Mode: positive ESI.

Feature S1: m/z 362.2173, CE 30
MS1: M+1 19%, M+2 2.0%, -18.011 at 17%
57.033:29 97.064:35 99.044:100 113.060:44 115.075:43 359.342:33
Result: Ion formula C17H32NO7+; adduct and structure open. (p = 0.97). RT 5.6 min.
Fragment ions: 57.033 C3H5O+; 97.064 C6H9O+; 99.044 C5H7O2+; 113.060 C6H9O2+; 115.075 C6H11O2+

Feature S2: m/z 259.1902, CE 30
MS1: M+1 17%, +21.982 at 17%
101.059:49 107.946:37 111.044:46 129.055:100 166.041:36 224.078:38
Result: Likely formula C14H26O4 ([M+H]+, ion C14H27O4+). Class: Fatty Acyls. (p = 0.99). RT 5.6 min.
Chance of each structure for C14H26O4 [M+H]+: dibutyladipate, CCCCOC(=O)CCCCC(=O)OCCCC 0.30; Diisobutyl adipate, CC(C)COC(=O)CCCCC(=O)OCC(C)C 0.18; none of these 0.52
Fragment ions: 101.059 C5H9O2+; 111.044 C6H7O2+; 129.055 C6H9O3+

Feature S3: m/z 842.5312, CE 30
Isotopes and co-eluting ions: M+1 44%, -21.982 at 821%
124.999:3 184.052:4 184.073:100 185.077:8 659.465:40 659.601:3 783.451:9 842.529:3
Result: Ion formula C46H78NNaO9P+; adduct and structure open. Class: Glycerophospholipids. This ion alone may not settle the call. (p = 0.97). RT 5.5 min.

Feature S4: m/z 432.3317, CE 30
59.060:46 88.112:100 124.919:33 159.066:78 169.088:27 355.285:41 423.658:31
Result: Ion formula C23H46NO6+; adduct and structure open. (p = 0.98). RT 5.6 min.
Fragment ions: 159.066 C7H11O4+; 169.088 C12H11N+•

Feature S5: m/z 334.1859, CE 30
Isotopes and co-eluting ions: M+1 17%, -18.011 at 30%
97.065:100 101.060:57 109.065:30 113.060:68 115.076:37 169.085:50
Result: Ion formula C15H28NO7+; adduct and structure open. (p = 0.97). RT 5.5 min.
Fragment ions: 97.065 C6H9O+; 101.060 C5H9O2+; 109.065 C7H9O+; 113.060 C6H9O2+; 115.076 C6H11O2+; 169.085 C9H13O3+

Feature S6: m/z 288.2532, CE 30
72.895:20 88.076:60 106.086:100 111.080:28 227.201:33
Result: Lauryl diethanolamide, CCCCCCCCCCCC(=O)N(CCO)CCO or a close isomer (C16H33NO3, [M+H]+). Class: Fatty Acyls. (p = 0.97). RT 5.5 min.
Chance of each structure for C16H33NO3 [M+H]+: Lauryl diethanolamide, CCCCCCCCCCCC(=O)N(CCO)CCO 0.16; none of these 0.84
Fragment ions: 88.076 C4H10NO+; 106.086 C4H12NO2+; 111.080 C7H11O+; 227.201 C14H27O2+

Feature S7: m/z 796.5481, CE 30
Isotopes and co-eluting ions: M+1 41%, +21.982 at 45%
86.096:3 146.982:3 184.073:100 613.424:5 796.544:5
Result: Likely formula C44H78NO9P ([M+H]+, ion C44H79NO9P+). (p = 0.96). RT 5.6 min.
Fragment ions: 184.073 C5H15NO4P+; 796.544 C44H79NO9P+ (precursor)

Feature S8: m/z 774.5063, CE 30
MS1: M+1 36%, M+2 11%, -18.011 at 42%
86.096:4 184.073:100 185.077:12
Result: Lipid: PC 36:8 (C44H72NO8P, [M+H]+). RT 5.6 min.
Fragment ions: 184.073 C5H15NO4P+

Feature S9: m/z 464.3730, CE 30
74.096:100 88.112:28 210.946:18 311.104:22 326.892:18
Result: Ion formula C28H50NO4+; adduct and structure open. (p = 0.91). RT 5.6 min.
Fragment ions: 74.096 C4H12N+; 88.112 C5H14N+

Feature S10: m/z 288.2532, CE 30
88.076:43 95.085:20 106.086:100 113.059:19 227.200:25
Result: Lauryl diethanolamide, CCCCCCCCCCCC(=O)N(CCO)CCO or a close isomer (C16H33NO3, [M+H]+). Class: Fatty Acyls. (p = 0.97). RT 5.6 min.
Chance of each structure for C16H33NO3 [M+H]+: Lauryl diethanolamide, CCCCCCCCCCCC(=O)N(CCO)CCO 0.16; none of these 0.84
Fragment ions: 88.076 C4H10NO+; 95.085 C7H11+; 106.086 C4H12NO2+; 113.059 C6H9O2+; 227.200 C14H27O2+

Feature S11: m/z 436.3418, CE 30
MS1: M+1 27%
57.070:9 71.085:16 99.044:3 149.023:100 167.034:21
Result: Likely formula C26H42O4 ([M+NH4]+, ion C26H46NO4+). Class: Benzene and substituted derivatives. (p = 0.97). RT 5.5 min.
Fragment ions: 57.070 C4H9+; 71.085 C5H11+; 149.023 C8H5O3+; 167.034 C8H7O4+

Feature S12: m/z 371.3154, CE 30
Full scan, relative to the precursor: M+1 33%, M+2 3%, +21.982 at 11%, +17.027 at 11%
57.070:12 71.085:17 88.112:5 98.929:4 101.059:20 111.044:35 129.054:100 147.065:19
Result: Putatively Di(2-ethylhexyl) adipate (C22H42O4, [M+H]+): C(CCC(=O)OCC(CC)CCCC)CC(=O)OCC(CC)CCCC No standard was run, so an isomer is possible. Belongs to Lipids and lipid-like molecules / Fatty Acyls. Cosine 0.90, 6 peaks. RT 5.5 min.
Fragment ions: 57.070 C4H9+ from *CCCC; 71.085 C5H11+; 101.059 C5H9O2+; 111.044 C6H7O2+; 129.054 C6H9O3+; 147.065 C6H11O4+

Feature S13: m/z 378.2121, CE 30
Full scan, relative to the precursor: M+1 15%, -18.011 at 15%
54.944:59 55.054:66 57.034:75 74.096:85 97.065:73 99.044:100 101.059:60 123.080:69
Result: Ion formula C17H32NO8+; adduct and structure open. (p = 0.98). RT 5.5 min.
Fragment ions: 55.054 C4H7+; 57.034 C3H5O+; 97.065 C6H9O+; 99.044 C5H7O2+; 101.059 C5H9O2+; 123.080 C8H11O+

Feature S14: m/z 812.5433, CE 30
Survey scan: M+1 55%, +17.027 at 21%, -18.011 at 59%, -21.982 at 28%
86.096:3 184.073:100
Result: Ion formula C44H79NO10P+; adduct and structure open. Class: Glycerophospholipids. (p = 0.97). RT 5.5 min.
Fragment ions: 184.073 C5H15NO4P+

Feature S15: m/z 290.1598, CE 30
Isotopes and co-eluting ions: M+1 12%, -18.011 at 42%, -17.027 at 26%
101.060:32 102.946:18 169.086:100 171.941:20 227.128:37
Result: Ion formula C13H24NO6+; adduct and structure open. (p = 0.93). RT 5.5 min.
Chance of each structure for C13H23NO6 [M+H]+: diethyl 2-[(2S)-4-methyl-1-nitropentan-2-yl]propanedioate, CCOC(=O)C(C(=O)OCC)C(CC(C)C)C[N+](=O)[O-] 0.18; none of these 0.82
Fragment ions: 101.060 C5H9O2+; 169.086 C9H13O3+; 227.128 C12H19O4+

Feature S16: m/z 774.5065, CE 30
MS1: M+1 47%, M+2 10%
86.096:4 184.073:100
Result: [M+H]+ of PC 36:8, C44H72NO8P (rule-based lipid annotation). RT 5.5 min.
Fragment ions: 184.073 C5H15NO4P+

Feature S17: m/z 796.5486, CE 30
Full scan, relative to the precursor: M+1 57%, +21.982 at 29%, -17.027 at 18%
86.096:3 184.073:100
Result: Likely formula C44H78NO9P ([M+H]+, ion C44H79NO9P+). Class: Glycerophospholipids. (p = 0.96). RT 5.5 min.
Fragment ions: 184.073 C5H15NO4P+

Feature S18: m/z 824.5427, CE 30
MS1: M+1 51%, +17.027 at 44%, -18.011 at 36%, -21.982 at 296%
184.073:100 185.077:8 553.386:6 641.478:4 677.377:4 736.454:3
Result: Ion formula C45H79NO10P+; adduct and structure open. (p = 1.00). RT 5.5 min.
Fragment ions: 184.073 C5H15NO4P+; 553.386 C28H58O8P+

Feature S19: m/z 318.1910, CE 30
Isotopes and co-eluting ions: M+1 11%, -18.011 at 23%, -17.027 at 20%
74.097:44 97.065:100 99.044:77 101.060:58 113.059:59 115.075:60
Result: Tentative composition C15H28NO6+. (p = 0.87). RT 5.5 min.
Fragment ions: 97.065 C6H9O+; 99.044 C5H7O2+; 101.060 C5H9O2+; 113.059 C6H9O2+; 115.075 C6H11O2+

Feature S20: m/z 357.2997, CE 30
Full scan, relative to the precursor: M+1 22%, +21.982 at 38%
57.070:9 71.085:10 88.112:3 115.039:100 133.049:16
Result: Likely formula C21H40O4 ([M+H]+, ion C21H41O4+). Class: Fatty Acyls. (p = 0.99). RT 5.5 min.
Chance of each structure for C21H40O4 [M+H]+: bis(2-ethylhexyl) pentanedioate, CCCCC(CC)COC(=O)CCCC(=O)OCC(CC)CCCC 0.14; bis(2-ethylhexyl) 2-methylbutanedioate, CCCCC(CC)COC(=O)CC(C)C(=O)OCC(CC)CCCC 0.03; none of these 0.83
Fragment ions: 57.070 C4H9+; 71.085 C5H11+; 115.039 C5H7O3+; 133.049 C5H9O4+

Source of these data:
MS platform: Thermo Orbitrap ID-X Tribrid
Run type: pooled QC
Method: positive mode lipidomics, C18
Run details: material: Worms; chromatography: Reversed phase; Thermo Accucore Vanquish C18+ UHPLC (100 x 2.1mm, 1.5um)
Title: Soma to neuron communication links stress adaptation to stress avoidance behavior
